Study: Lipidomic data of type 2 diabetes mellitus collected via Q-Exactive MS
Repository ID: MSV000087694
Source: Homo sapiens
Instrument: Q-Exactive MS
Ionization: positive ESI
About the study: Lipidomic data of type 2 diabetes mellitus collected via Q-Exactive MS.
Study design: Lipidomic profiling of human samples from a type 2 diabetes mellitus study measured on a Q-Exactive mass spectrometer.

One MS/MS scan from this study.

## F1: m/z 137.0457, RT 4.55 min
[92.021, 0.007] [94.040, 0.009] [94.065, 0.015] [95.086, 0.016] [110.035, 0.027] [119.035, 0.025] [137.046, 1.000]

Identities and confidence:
F1 (137.0457): Ion C5H5N4O+, likely [M+H]+ of C5H4N4O; structure open.
Peak assignments: 94.040 C4H4N3+ (HNCO lost); 110.035 C4H4N3O+ (HCN lost); 119.035 C5H3N4+ (H2O lost); 137.046 C5H5N4O+ (precursor)
Possible structures for C5H4N4O [M+H]+ (probability): Hypoxanthine, Oc1ncnc2nc[nH]c12 49%; Allopurinol, Oc1ncnc2n[nH]cc12 10%; 9-hydroxypurine, On1cnc2cncnc21 4%; none of these 37%
